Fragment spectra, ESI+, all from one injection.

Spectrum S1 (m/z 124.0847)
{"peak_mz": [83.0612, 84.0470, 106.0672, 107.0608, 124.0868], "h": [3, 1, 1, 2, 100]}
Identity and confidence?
The ion is C6H10N3+. Retention 577 s.
Annotated peaks: 124.0868 precursor; 107.0608 C6H7N2+ loss of NH3; 83.0612 C4H7N2+ loss of C2H3N

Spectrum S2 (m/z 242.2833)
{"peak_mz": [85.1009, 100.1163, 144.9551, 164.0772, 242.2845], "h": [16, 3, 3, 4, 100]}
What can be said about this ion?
The ion is C16H36N+. Class: Organonitrogen compounds. Retention 412 s.
Annotated peaks: 242.2845 precursor; 85.1009 C6H13+

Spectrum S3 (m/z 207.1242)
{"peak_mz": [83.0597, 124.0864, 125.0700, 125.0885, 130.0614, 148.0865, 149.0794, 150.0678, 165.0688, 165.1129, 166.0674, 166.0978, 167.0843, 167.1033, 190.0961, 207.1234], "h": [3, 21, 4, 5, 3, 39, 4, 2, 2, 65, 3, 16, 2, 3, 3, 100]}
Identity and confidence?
Ion C10H15N4O+, likely [M+H]+ of C10H14N4O; structure open. Retention 507 s.
Annotated peaks: 207.1234 precursor; 190.0961 C10H12N3O+ loss of NH3; 166.0978 C8H12N3O+ loss of C2H3N; 165.1129 C8H13N4+ loss of C2H2O; 148.0865 C8H10N3+ loss of C2H5NO; 125.0700 C6H9N2O+ loss of C4H6N2; 124.0864 C6H10N3+ loss of C4H5NO; 83.0597 C4H7N2+

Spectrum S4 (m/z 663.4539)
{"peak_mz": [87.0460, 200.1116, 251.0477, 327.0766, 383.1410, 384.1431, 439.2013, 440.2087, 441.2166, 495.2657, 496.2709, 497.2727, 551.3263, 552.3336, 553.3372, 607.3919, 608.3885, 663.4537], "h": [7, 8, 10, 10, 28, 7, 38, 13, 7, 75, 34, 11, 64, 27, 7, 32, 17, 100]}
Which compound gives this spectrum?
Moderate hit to Tris(2,4-di-tert-butylphenyl)phosphate, CC(C)(C)c1ccc(OP(=O)(Oc2ccc(C(C)(C)C)cc2C(C)(C)C)Oc2ccc(C(C)(C)C)cc2C(C)(C)C)c(C(C)(C)C)c1; C42H63O4P as [M+H]+. The formula is firmer than the structure. Retention 618 s.
Annotated peaks: 663.4537 precursor; 607.3919 C38H56O4P+ loss of C4H8; 552.3336 C34H49O4P+•; 551.3263 C34H48O4P+; 495.2657 C30H40O4P+; 440.2087 C26H33O4P+•; 439.2013 C26H32O4P+; 383.1410 C22H24O4P+; 327.0766 C18H16O4P+

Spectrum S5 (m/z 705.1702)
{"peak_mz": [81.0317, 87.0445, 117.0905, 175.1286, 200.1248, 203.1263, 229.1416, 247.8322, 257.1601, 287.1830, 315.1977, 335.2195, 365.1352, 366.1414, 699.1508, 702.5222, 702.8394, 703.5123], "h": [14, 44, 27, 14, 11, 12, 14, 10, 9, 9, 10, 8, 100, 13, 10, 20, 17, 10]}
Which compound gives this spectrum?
Formula C27H30F2N4O16 ([M+H]+), rings plus double bonds: 14. No structure assigned. Retention 631 s.
Annotated peaks: 200.1248 C11H16F2N+; 175.1286 C10H17F2+; 117.0905 C6H13O2+; 87.0445 C4H7O2+; 81.0317 C3H3N3+•

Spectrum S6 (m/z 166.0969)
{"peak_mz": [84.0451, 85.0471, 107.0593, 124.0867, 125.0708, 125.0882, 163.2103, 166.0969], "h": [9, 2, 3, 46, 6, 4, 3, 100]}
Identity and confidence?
Ion C8H12N3O+, likely [M+H]+ of C8H11N3O; structure open. Retention 577 s.
Candidates for C8H11N3O [M+H]+, with the chance of each: N-(4,6-dimethylpyrimidin-2-yl)acetamide, CC(=O)Nc1nc(C)cc(C)n1 (0.05); N-(2,5-dimethylpyrimidin-4-yl)acetamide, CC(=O)Nc1nc(C)ncc1C (in silico) (0.05); other (0.90)
Annotated peaks: 166.0969 precursor; 125.0708 C6H9N2O+ loss of C2H3N; 124.0867 C6H10N3+ loss of C2H2O; 107.0593 C6H7N2+ loss of C2H5NO; 84.0451 C4H6NO+ loss of C4H6N2

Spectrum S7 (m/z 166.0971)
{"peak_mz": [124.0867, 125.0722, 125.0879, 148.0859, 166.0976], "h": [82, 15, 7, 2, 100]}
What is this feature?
Ion C8H12N3O+, likely [M+H]+ of C8H11N3O; structure open. Class: Organonitrogen compounds. Retention 661 s.
Candidates for C8H11N3O [M+H]+, with the chance of each: N-(4,6-dimethylpyrimidin-2-yl)acetamide, CC(=O)Nc1nc(C)cc(C)n1 (0.05); N-(2,5-dimethylpyrimidin-4-yl)acetamide, CC(=O)Nc1nc(C)ncc1C (in silico) (0.05); other (0.90)
Annotated peaks: 166.0976 precursor; 124.0867 C6H10N3+ loss of C2H2O

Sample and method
Acquired on: maXis
Run type: blank
Study: Danone fermentation study
